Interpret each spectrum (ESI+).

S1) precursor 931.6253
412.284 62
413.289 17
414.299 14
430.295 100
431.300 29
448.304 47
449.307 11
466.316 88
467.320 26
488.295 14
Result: Ion formula C52H87N2O12+; adduct and structure open. Likely class: Steroids and steroid derivatives. Retention 5.1 min.
Fragment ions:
- 412.284 C26H38NO3+
- 414.299 C26H40NO3+
- 430.295 C26H40NO4+
- 466.316 C26H44NO6+
- 488.295 C35H38NO+

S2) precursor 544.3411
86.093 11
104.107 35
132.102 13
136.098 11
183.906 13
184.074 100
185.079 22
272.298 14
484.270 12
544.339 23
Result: Fragments are those of a lysophosphatidylcholine. Mass fits LPC 20:4, C28H50NO7P, as [M+H]+. Retention 6.6 min.
Fragment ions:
- 104.107 C5H14NO+
- 132.102 C6H14NO2+
- 544.339 precursor

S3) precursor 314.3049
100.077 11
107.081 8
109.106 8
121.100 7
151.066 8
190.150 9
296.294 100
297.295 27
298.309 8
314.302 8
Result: Ion formula C19H40NO2+; adduct and structure open. Retention 6.9 min.
Fragment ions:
- 296.294 C19H38NO+

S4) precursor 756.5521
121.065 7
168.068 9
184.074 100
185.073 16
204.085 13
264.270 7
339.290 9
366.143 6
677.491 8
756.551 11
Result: Fragments are those of a phosphatidylcholine. Mass fits PC 34:3, C42H78NO8P, as [M+H]+. Retention 8.2 min.
Fragment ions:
- 121.065 C8H9O+
- 264.270 C18H34N+
- 339.290 C21H39O3+
- 677.491 C40H70O6P+
- 756.551 precursor

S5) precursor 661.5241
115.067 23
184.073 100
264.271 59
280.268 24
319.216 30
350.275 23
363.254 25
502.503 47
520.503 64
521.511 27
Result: Formula only (level 4): ion C36H74N2O6P+; adduct uncertain. Retention 8.3 min.
Fragment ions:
- 319.216 C15H32N2O3P+

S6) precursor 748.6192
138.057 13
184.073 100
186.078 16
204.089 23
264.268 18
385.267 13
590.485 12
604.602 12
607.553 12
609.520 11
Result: Lipid: PC O-34:0 (C42H86NO7P, [M+H]+). Sum composition; the individual chains are not resolved. Retention 8.4 min.
Fragment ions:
- 604.602 C40H78NO2+
- 609.520 C34H74O6P+

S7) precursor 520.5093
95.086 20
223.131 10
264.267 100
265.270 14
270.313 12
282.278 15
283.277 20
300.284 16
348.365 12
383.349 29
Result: Fragments are those of a ceramide. Mass fits Cer 18:1;O2/16:0, C34H67NO3, as [M+H-H2O]+. Retention 8.5 min.
Fragment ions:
- 95.086 C7H11+
- 282.278 C18H36NO+
- 348.365 C24H46N+

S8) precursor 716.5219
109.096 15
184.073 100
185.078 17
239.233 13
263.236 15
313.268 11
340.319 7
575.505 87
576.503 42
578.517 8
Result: Ion formula C39H75NO8P+; adduct and structure open. Likely class: Glycerophospholipids. Retention 9.1 min.
Fragment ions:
- 263.236 C18H31O+
- 575.505 C37H67O4+
- 578.517 C36H68NO4+

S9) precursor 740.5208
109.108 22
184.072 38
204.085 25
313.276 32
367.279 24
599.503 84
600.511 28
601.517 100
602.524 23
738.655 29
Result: Level 4: C41H75NO8P+. Retention 9.2 min.
Fragment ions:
- 313.276 C22H35N+•
- 599.503 C39H67O4+
- 600.511 C35H71NO4P+

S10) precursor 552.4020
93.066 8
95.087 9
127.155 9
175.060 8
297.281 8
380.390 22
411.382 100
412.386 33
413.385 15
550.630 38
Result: Ion formula C28H59NO7P+; adduct and structure open. Likely class: Glycerophospholipids. Retention 9.4 min.
Fragment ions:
- 297.281 C19H37O2+
- 380.390 C25H50NO+
- 411.382 C26H51O3+

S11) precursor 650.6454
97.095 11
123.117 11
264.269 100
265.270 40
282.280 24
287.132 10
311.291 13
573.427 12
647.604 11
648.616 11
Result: Fragments are those of a ceramide. Mass fits Cer 18:1;O2/24:0, C42H83NO3, as [M+H]+. Retention 9.7 min.
Fragment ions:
- 123.117 C9H15+
- 264.269 C18H34N+
- 282.280 C18H36NO+

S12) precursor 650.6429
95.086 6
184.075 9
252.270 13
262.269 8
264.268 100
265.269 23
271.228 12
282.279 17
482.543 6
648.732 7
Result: Level 3: Cer 18:1;O2/24:0 | C42H83NO3 | [M+H]+. Retention 10.2 min.
Fragment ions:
- 95.086 C7H11+
- 252.270 C17H34N+
- 264.268 C18H34N+
- 271.228 C16H31O3+
- 282.279 C18H36NO+

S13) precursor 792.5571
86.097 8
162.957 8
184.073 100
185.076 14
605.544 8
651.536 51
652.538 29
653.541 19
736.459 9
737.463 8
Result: Ion formula C45H79NO8P+; adduct and structure open. Retention 10.3 min.
Fragment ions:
- 86.097 C5H12N+
- 651.536 C43H71O4+

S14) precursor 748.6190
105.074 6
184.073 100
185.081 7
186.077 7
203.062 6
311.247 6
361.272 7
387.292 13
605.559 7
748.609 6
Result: Level 3: PC O-34:0 | C42H86NO7P | [M+H]+. Retention 10.7 min.
Fragment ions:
- 185.081 C9H13O4+
- 387.292 C25H39O3+

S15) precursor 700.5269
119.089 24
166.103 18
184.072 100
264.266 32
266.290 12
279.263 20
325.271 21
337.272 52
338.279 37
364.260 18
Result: Level 4: C39H75NO7P+. Retention 10.9 min.
Fragment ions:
- 364.260 C22H36O4+•

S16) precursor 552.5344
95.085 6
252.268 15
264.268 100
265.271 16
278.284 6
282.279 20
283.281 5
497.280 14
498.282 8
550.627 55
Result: ceramide; Cer 18:1;O2/17:0; C35H69NO3; [M+H]+. Retention 11.0 min.
Fragment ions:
- 95.085 C7H11+
- 252.268 C17H34N+
- 264.268 C18H34N+
- 278.284 C19H36N+
- 282.279 C18H36NO+

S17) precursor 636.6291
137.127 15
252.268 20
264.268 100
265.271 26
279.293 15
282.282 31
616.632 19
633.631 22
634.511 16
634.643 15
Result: ceramide; Cer 18:1;O2/23:0; C41H81NO3; [M+H]+. Retention 11.0 min.
Fragment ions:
- 252.268 C17H34N+
- 264.268 C18H34N+

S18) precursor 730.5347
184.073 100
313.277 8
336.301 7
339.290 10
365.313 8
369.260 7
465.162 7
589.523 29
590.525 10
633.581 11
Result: Formula only (level 4): ion C40H77NO8P+; adduct uncertain. Retention 11.2 min.
Fragment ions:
- 339.290 C21H39O3+
- 369.260 C28H33+

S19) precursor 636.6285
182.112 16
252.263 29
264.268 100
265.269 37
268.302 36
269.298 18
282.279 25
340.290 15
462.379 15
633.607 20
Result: Lipid: Cer 18:1;O2/23:0 (C41H81NO3, [M+H]+). Retention 11.8 min.
Fragment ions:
- 264.268 C18H34N+
- 282.279 C18H36NO+

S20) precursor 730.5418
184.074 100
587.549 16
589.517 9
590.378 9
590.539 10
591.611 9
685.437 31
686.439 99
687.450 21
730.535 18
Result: Precursor ion composition C40H77NO8P+; no structure assigned. Retention 12.0 min.
Fragment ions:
- 589.517 C38H69O4+
- 730.535 precursor

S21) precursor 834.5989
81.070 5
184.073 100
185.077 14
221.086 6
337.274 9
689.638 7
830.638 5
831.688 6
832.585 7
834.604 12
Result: Fragments are those of a phosphatidylcholine. Mass fits PC 40:6, C48H84NO8P, as [M+H]+. Retention 12.3 min.
Fragment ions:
- 81.070 C6H9+
- 337.274 C21H37O3+
- 834.604 precursor

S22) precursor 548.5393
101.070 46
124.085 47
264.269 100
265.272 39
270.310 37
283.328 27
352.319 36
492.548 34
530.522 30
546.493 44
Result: [M+H-H2O]+ of Cer 18:1;O2/18:0, C36H71NO3 (rule-based lipid annotation). Retention 12.5 min.
Fragment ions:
- 264.269 C18H34N+

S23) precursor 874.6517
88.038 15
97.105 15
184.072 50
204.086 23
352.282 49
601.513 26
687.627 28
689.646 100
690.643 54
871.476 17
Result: Lipid: PS 42:1 (C48H92NO10P, [M+H]+). Retention 13.3 min.
Fragment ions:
- 204.086 C8H14NO5+
- 687.627 C45H83O4+
- 689.646 C45H85O4+
- 690.643 C44H84NO4+

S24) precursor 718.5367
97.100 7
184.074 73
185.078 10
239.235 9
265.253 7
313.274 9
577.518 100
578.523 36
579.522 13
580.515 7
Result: Ion formula C39H77NO8P+; adduct and structure open. Retention 13.3 min.
Fragment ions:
- 265.253 C18H33O+
- 313.274 C19H37O3+
- 577.518 C37H69O4+

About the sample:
Source: Homo sapiens sputum microbiota with fermented food microbes
Mass spectrometer: maXis
Sample: material: cystic fibrosis sputum; treatment: co-culture with fermented food FF12
Project: CF Sputum vs. Food
Keywords: sputum
Repository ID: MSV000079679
